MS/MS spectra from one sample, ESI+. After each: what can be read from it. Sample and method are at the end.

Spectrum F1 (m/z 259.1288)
strong (>30%): 259.1287 [C11H19N2O5+ (precursor)]
medium (5-30%): 244.1053 [C10H16N2O5+•] 184.0843 [C8H12N2O3+•] 213.0876 [C9H13N2O4+] 223.1081 [C11H15N2O3+]
weak (<5%): 185.0930 [C8H13N2O3+] 151.0868 [C8H11N2O+] 212.0789 170.0809 [C8H12NO3+] 213.1269 163.0869 [C9H11N2O+] 177.0911 159.1174 185.1318 146.8097 241.1208 171.1161 110.0273
Likely formula C11H18N2O5 ([M+H]+, ion C11H19N2O5+). Elutes at 29 s.
Possible structures for C11H18N2O5 [M+H]+ (probability): aplysiapalythine C, CN=C1CC(O)(CO)CC(NCC(=O)O)=C1OC 0.29; COC1=C(NC=C(O)CO)CC(O)(CO)CC1=N (in silico) 0.06; not listed 0.65

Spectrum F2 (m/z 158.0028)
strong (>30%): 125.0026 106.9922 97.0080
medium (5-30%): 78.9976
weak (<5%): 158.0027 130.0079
Unknown. Elutes at 31 s.

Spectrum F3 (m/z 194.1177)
strong (>30%): 194.1176 [C11H16NO2+ (precursor)]
medium (5-30%): 176.1068 [C11H14NO+] 148.1121 [C10H14N+] 135.0442 [C8H7O2+]
weak (<5%): 162.0910 [C10H12NO+] 121.0888 136.1121 [C9H14N+] 147.1167 134.0965 [C9H12N+] 176.1423 181.0721 148.0755 [C9H10NO+] 176.0708 120.0811 [C8H10N+] 102.0556 [C4H8NO2+] 124.0509 166.0860 [C9H12NO2+] 136.0759 [C8H10NO+] 166.1225 [C10H16NO+] 91.0548 [C7H7+] 84.0814 [C5H10N+] 152.1069 [C9H14NO+] 93.0703 [C7H9+] 138.0915 [C8H12NO+] 107.0857 [C8H11+] 152.0708 177.0893 122.0970 111.0811 98.0606 108.0813 150.0911 150.1276 86.0967 107.0492 162.0545
Ion formula C11H16NO2+; adduct and structure open. Elutes at 38 s.

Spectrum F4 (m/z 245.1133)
strong (>30%): 245.1122 [C10H17N2O5+ (precursor)]
medium (5-30%): 186.1000 230.0898 [C9H14N2O5+•] 209.0922 [C10H13N2O3+]
weak (<5%): 137.0710 [C7H9N2O+] 199.1076 [C9H15N2O3+] 150.0788 184.0847 197.0922 [C9H13N2O3+] 151.0866 [C8H11N2O+] 227.1024 [C10H15N2O4+] 227.0808 163.0867 [C9H11N2O+] 170.0812 [C8H12NO3+] 168.0893 203.1022 185.0927 [C8H13N2O3+ (piece *N=C1CC(O)(CO)CC(=N)C1OC)] 110.0605 [C6H8NO+] 199.0715 [C8H11N2O4+] 124.0760 [C7H10NO+] 144.0654 155.0814 [C7H11N2O2+]
[M+H]+, C10H16N2O5, N=C1CC(O)(CO)CC(=NCC(=O)O)C1OC, palythine [level 2]. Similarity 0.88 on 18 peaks. Elutes at 39 s.

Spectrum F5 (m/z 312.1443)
strong (>30%): 312.1445 [C15H22NO6+ (precursor)] 266.1388 [C14H20NO4+] 203.1068 [C13H15O2+]
medium (5-30%): 175.1119 [C12H15O+] 248.1283 [C14H18NO3+] 294.1338 [C15H20NO5+] 193.1225 [C12H17O2+] 95.0861 [C7H11+] 202.1227 [C13H16NO+] 220.1332 [C13H18NO2+] 161.0962 [C11H13O+] 80.0501 [C5H6N+] 133.1013 230.1175 [C14H16NO2+] 152.0707 [C8H10NO2+] 119.0858 [C9H11+] 126.0552 [C6H8NO2+] 198.0762 [C9H12NO4+] 165.0911 [C10H13O2+] 221.1170 [C13H17O3+] 276.1230 [C15H18NO4+] 294.0976 147.0804 [C10H11O+] 88.0399 [C3H6NO2+] 252.1230 [C13H18NO4+] 105.0703 [C8H9+] 294.1703
weak (<5%): 172.0604 [C7H10NO4+] 179.1065 [C11H15O2+] 191.1067 [C12H15O2+] 141.0912 [C8H13O2+] 252.1595 192.1020 [C11H14NO2+] 220.0990 157.1013 [C12H13+] 174.1277 [C12H16N+]
Likely formula C15H21NO6 ([M+H]+, ion C15H22NO6+). Elutes at 39 s.
Possible structures for C15H21NO6 [M+H]+ (probability): Domoic acid, CC(=CC=CC(C)C(=O)O)C1CNC(C(=O)O)C1CC(=O)O 0.11; not listed 0.89

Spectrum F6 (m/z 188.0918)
strong (>30%): 128.0708 [C6H10NO2+] 111.0444 [C6H7O2+] 84.0450 [C4H6NO+] 170.0813 [C8H12NO3+] 83.0498 [C5H7O+] 126.0552 [C6H8NO2+]
medium (5-30%): 110.0605 [C6H8NO+] 85.0290 [C4H5O2+] 82.0658 [C5H8N+] 188.0918 [C8H14NO4+ (precursor)] 86.0606 [C4H8NO+] 152.0707 [C8H10NO2+] 98.0605 [C5H8NO+] 146.0813 [C6H12NO3+]
weak (<5%): 100.0762 [C5H10NO+] 129.0548 [C6H9O3+] 114.0553 124.0760 112.0761 84.0815 96.0447 97.0289 87.0446 156.0658
Ion formula C8H14NO4+; adduct and structure open. Class: Organooxygen compounds. Elutes at 42 s.

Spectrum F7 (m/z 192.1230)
strong (>30%): 192.1234 [C8H18NO4+ (precursor)] 88.0763 [C4H10NO+] 174.1127 [C8H16NO3+] 98.0605 [C5H8NO+] 118.0866 [C5H12NO2+]
medium (5-30%): 160.0969 [C7H14NO3+] 132.1021 [C6H14NO2+] 112.0761 [C6H10NO+] 99.0445 [C5H7O2+] 114.0554 [C5H8NO2+] 142.0864 [C7H12NO2+] 156.0657 113.0600 [C6H9O2+] 100.0762 [C5H10NO+] 84.0451 [C4H6NO+] 86.0606 [C4H8NO+] 102.0555 [C4H8NO2+] 126.0551 [C6H8NO2+] 97.0290 [C5H5O2+] 85.0291 [C4H5O2+] 114.0915 [C6H12NO+] 97.0653 [C6H9O+] 116.0708 [C5H10NO2+] 156.1018 [C8H14NO2+] 84.0814 [C5H10N+] 83.0498 [C5H7O+] 174.0766 130.0865 [C6H12NO2+]
weak (<5%): 101.0603 [C5H9O2+] 85.0653 [C5H9O+] 128.0707 [C6H10NO2+] 110.0604 [C6H8NO+] 111.0444 [C6H7O2+] 115.0393 [C5H7O3+] 124.0759 [C7H10NO+] 87.0447 [C4H7O2+]
Likely formula C8H17NO4 ([M+H]+, ion C8H18NO4+). Elutes at 43 s.

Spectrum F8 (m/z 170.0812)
strong (>30%): 128.0708 [C6H10NO2+] 111.0444 [C6H7O2+] 83.0498 [C5H7O+] 84.0450 [C4H6NO+] 110.0605 [C6H8NO+]
medium (5-30%): 82.0658 [C5H8N+] 86.0606 [C4H8NO+] 170.0814 [C8H12NO3+ (precursor)] 152.0707 [C8H10NO2+] 98.0605 [C5H8NO+] 126.0552 [C6H8NO2+] 100.0762 [C5H10NO+] 124.0760 [C7H10NO+] 152.1070
weak (<5%): 96.0450 84.0814 142.0500 93.0341 138.0549 114.0554 124.0400 80.0502
Ion formula C8H12NO3+; adduct and structure open. Elutes at 44 s.

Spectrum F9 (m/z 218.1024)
strong (>30%): 138.0551 [C7H8NO2+] 126.0552 [C6H8NO2+]
medium (5-30%): 84.0450 [C4H6NO+] 182.0813 [C9H12NO3+] 158.0813 [C7H12NO3+] 98.0606 [C5H8NO+] 140.0707 [C7H10NO2+] 96.0450 [C5H6NO+] 168.0656 [C8H10NO3+] 200.0918 [C9H14NO4+] 111.0445 [C6H7O2+] 144.0656 [C6H10NO3+] 108.0448 [C6H6NO+] 141.0546 [C7H9O3+] 109.0290 [C6H5O2+] 218.1022 [C9H16NO5+ (precursor)]
weak (<5%): 128.0709 [C6H10NO2+] 97.0289 [C5H5O2+] 85.0290 [C4H5O2+] 83.0498 [C5H7O+] 186.0763 110.0605 150.0548 112.0761 114.0552 80.0502 81.0340 99.0444 90.0555 156.0658 122.0602 113.0598 86.0606 129.0547 124.0397 100.0759
Ion formula C9H16NO5+; adduct and structure open. Elutes at 44 s.

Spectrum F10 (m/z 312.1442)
strong (>30%): 312.1454 [C15H22NO6+ (precursor)] 266.1393 [C14H20NO4+]
medium (5-30%): 85.0290 [C4H5O2+] 203.1067 [C13H15O2+] 97.0289 [C5H5O2+] 175.1118 [C12H15O+] 115.0393 [C5H7O3+] 127.0393 [C6H7O3+] 294.1348 [C15H20NO5+] 133.0498 [C5H9O4+] 95.0860 [C7H11+] 145.0497 [C6H9O4+] 161.0962 [C11H13O+] 248.1280 [C14H18NO3+] 87.0446 [C4H7O2+] 202.1231 [C13H16NO+] 195.0647 133.1008 193.1221 [C12H17O2+] 294.0981 167.0701 [C9H11O3+] 99.0444 [C5H7O2+] 295.1273 80.0502 [C5H6N+] 221.1176 [C13H17O3+] 149.0601 [C9H9O2+] 241.0710 [C11H13O6+] 119.0860 [C9H11+] 209.0811 [C11H13O4+] 220.1344 [C13H18NO2+] 152.0713 [C8H10NO2+] 95.0497 [C6H7O+] 121.0654 [C8H9O+] 248.0930 [C13H14NO4+] 181.0860 [C10H13O3+] 111.0446 [C6H7O2+]
Likely formula C15H21NO6 ([M+H]+, ion C15H22NO6+). Elutes at 45 s.
Possible structures for C15H21NO6 [M+H]+ (probability): Domoic acid, CC(=CC=CC(C)C(=O)O)C1CNC(C(=O)O)C1CC(=O)O 0.25; not listed 0.75

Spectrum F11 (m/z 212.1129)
strong (>30%): 85.0290 [C4H5O2+] 145.0497 [C6H9O4+] 127.0392 [C6H7O3+] 97.0289 [C5H5O2+]
medium (5-30%): 159.0653 [C7H11O4+] 99.0445 [C5H7O2+] 163.0601 [C6H11O5+] 87.0447 [C4H7O2+] 91.0395 [C3H7O3+] 177.0758 [C7H13O5+] 109.0288 [C6H5O2+] 141.0547 [C7H9O3+] 124.0397 81.0341 [C5H5O+]
weak (<5%): 113.0601 [C6H9O2+] 75.0447 [C3H7O2+] 105.0548 129.0546 194.0654 117.0548 84.0815 111.0444 166.0859 194.1535 212.1092 194.1175 194.0818 152.0706 115.0391 180.0860 96.0448 89.0601 158.0807 180.1016 195.0648 103.0395
Likely formula C7H14O6 ([M+NH4]+, ion C7H18NO6+). Class: Organooxygen compounds. Elutes at 45 s.
Possible structures for C7H14O6 [M+NH4]+ (probability): Methyl beta-galactoside, COC1OC(CO)C(O)C(O)C1O 0.50; 1-(5-hydroxy-4-methoxy-1,3-dioxan-2-yl)ethane-1,2-diol, COC1OC(C(O)CO)OCC1O 0.11; not listed 0.39

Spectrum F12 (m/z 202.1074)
strong (>30%): 142.0864 [C7H12NO2+] 125.0599 [C7H9O2+] 128.0708 [C6H10NO2+] 111.0444 [C6H7O2+] 124.0759 [C7H10NO+] 98.0605 [C5H8NO+] 83.0498 [C5H7O+] 99.0445 [C5H7O2+] 110.0605 [C6H8NO+] 97.0653 [C6H9O+] 140.0707 [C7H10NO2+] 184.0968 [C9H14NO3+] 202.1075 [C9H16NO4+ (precursor)] 166.0862 [C9H12NO2+]
medium (5-30%): 96.0813 [C6H10N+] 84.0450 [C4H6NO+] 100.0762 [C5H10NO+] 86.0607 [C4H8NO+] 170.0812 [C8H12NO3+] 152.0707 [C8H10NO2+] 126.0551 [C6H8NO2+] 82.0658 [C5H8N+] 143.0703 [C7H11O3+] 75.0447 [C3H7O2+] 114.0915 [C6H12NO+] 112.0763 [C6H10NO+] 142.0501 [C6H8NO3+] 97.0081 160.0607 [C6H10NO4+] 130.0083 79.0549 [C6H7+]
weak (<5%): 113.0602 [C6H9O2+] 160.0971 [C7H14NO3+] 148.0186 138.0919 [C8H12NO+] 101.0603
Ion formula C9H16NO4+; adduct and structure open. Elutes at 46 s.

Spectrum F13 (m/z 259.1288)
strong (>30%): 259.1284 [C11H19N2O5+ (precursor)]
medium (5-30%): 244.1059 [C10H16N2O5+•] 184.0843 [C8H12N2O3+•] 213.0873 [C9H13N2O4+] 223.1066 105.1105
weak (<5%): 241.1198 [C11H17N2O4+] 199.1093 [C9H15N2O3+] 185.0925 [C8H13N2O3+] 212.0789 [C9H12N2O4+•] 104.1072 [C5H14NO+] 195.1166 83.0497 [C5H7O+] 128.0703 [C6H10NO2+] 143.0853 213.1279 217.1206 111.0443 [C6H7O2+] 110.0603 [C6H8NO+] 145.1014 157.1009 151.0855 86.0965 [C5H12N+] 97.0291 [C5H5O2+] 241.0677 182.0508 117.8739
Likely formula C11H18N2O5 ([M+H]+, ion C11H19N2O5+). Class: Carboxylic acids and derivatives. Elutes at 47 s.

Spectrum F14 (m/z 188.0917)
strong (>30%): 128.0708 [C6H10NO2+] 111.0444 [C6H7O2+] 84.0450 [C4H6NO+] 170.0812 [C8H12NO3+] 126.0552 [C6H8NO2+] 83.0498 [C5H7O+]
medium (5-30%): 110.0604 [C6H8NO+] 82.0658 [C5H8N+] 85.0290 [C4H5O2+] 188.0916 [C8H14NO4+ (precursor)] 152.0706 [C8H10NO2+] 86.0606 [C4H8NO+] 98.0605 [C5H8NO+] 146.0811 [C6H12NO3+] 100.0762 [C5H10NO+]
weak (<5%): 129.0549 114.0553 124.0760 96.0451 97.0288 138.0550 142.0861 156.0652 99.0445 84.0813 112.0760
Ion formula C8H14NO4+; adduct and structure open. Class: Organooxygen compounds. Elutes at 48 s.

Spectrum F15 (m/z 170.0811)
strong (>30%): 128.0708 [C6H10NO2+] 111.0444 [C6H7O2+] 83.0498 [C5H7O+] 110.0604 [C6H8NO+] 84.0450 [C4H6NO+]
medium (5-30%): 82.0658 [C5H8N+] 170.0812 [C8H12NO3+ (precursor)] 152.0706 [C8H10NO2+] 86.0606 [C4H8NO+] 98.0606 [C5H8NO+] 124.0759 [C7H10NO+] 126.0554 [C6H8NO2+] 100.0762 [C5H10NO+]
weak (<5%): 96.0450 152.1073 138.0548 142.0864 84.0812 124.0396 142.0501 96.0811 114.0552 134.0601 146.9934 125.0599
Ion formula C8H12NO3+; adduct and structure open. Elutes at 49 s.

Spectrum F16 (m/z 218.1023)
strong (>30%): 138.0550 [C7H8NO2+] 126.0551 [C6H8NO2+] 84.0450 [C4H6NO+]
medium (5-30%): 140.0706 [C7H10NO2+] 98.0604 [C5H8NO+] 158.0812 [C7H12NO3+] 182.0811 [C9H12NO3+] 96.0447 [C5H6NO+] 168.0655 [C8H10NO3+] 200.0916 [C9H14NO4+] 218.0984 141.0545 [C7H9O3+] 111.0444 [C6H7O2+] 108.0446 [C6H6NO+] 83.0498 [C5H7O+] 112.0761 [C6H10NO+] 144.0656 [C6H10NO3+] 109.0288 [C6H5O2+] 128.0709 [C6H10NO2+] 110.0606 [C6H8NO+]
weak (<5%): 97.0288 [C5H5O2+] 114.0555 [C5H8NO2+] 95.0497 186.0763 85.0292 113.0602 80.0501 159.0918 127.0397 81.0342 97.0654 155.1072 122.0604 150.0551 156.0660 99.0445
Ion formula C9H16NO5+; adduct and structure open. Elutes at 49 s.

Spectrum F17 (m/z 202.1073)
strong (>30%): 128.0707 [C6H10NO2+] 142.0863 [C7H12NO2+] 202.1069 [C9H16NO4+ (precursor)] 111.0444 [C6H7O2+] 110.0604 [C6H8NO+] 98.0605 [C5H8NO+] 125.0599 [C7H9O2+] 83.0498 [C5H7O+] 140.0706 [C7H10NO2+] 170.0812 [C8H12NO3+] 99.0445 [C5H7O2+] 152.0706 [C8H10NO2+]
medium (5-30%): 84.0450 [C4H6NO+] 100.0761 [C5H10NO+] 184.0968 [C9H14NO3+] 124.0759 [C7H10NO+] 97.0653 [C6H9O+] 86.0606 [C4H8NO+] 126.0552 [C6H8NO2+] 82.0658 [C5H8N+] 143.0704 [C7H11O3+] 166.0863 [C9H12NO2+] 75.0448 [C3H7O2+] 96.0812 [C6H10N+] 114.0916 [C6H12NO+] 142.0497 [C6H8NO3+] 160.0969 [C7H14NO3+] 112.0759 [C6H10NO+]
weak (<5%): 85.0289 [C4H5O2+] 114.0553 [C5H8NO2+] 113.0599 [C6H9O2+] 115.0759 [C6H11O2+] 95.0495 158.0815 101.0602 184.0740
Ion formula C9H16NO4+; adduct and structure open. Elutes at 52 s.

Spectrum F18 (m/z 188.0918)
strong (>30%): 84.0450 [C4H6NO+] 126.0552 [C6H8NO2+] 128.0708 [C6H10NO2+] 111.0444 [C6H7O2+]
medium (5-30%): 85.0290 [C4H5O2+] 188.0917 [C8H14NO4+ (precursor)] 83.0498 [C5H7O+] 170.0812 [C8H12NO3+] 110.0604 [C6H8NO+] 146.0812 [C6H12NO3+] 112.0760 [C6H10NO+] 86.0606 [C4H8NO+] 129.0548 [C6H9O3+] 152.0706 [C8H10NO2+] 98.0606 [C5H8NO+] 82.0657 [C5H8N+]
weak (<5%): 100.0761 [C5H10NO+] 114.0553 [C5H8NO2+] 87.0447 124.0758 96.0448 102.0554 156.0659 98.0969 140.0704 97.0290 142.0864 99.0446 138.0548 170.1178 84.0814 126.0916 88.0763 116.0711
Ion formula C8H14NO4+; adduct and structure open. Class: Organooxygen compounds. May be an in-source fragment. Elutes at 54 s.

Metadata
Source given for the study: environmental samples
Acquired on: Q Exactive
Preparation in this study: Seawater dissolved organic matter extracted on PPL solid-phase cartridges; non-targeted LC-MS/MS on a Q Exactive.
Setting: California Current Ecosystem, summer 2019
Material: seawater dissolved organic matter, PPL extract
Extract: PPL solid-phase extraction
Study: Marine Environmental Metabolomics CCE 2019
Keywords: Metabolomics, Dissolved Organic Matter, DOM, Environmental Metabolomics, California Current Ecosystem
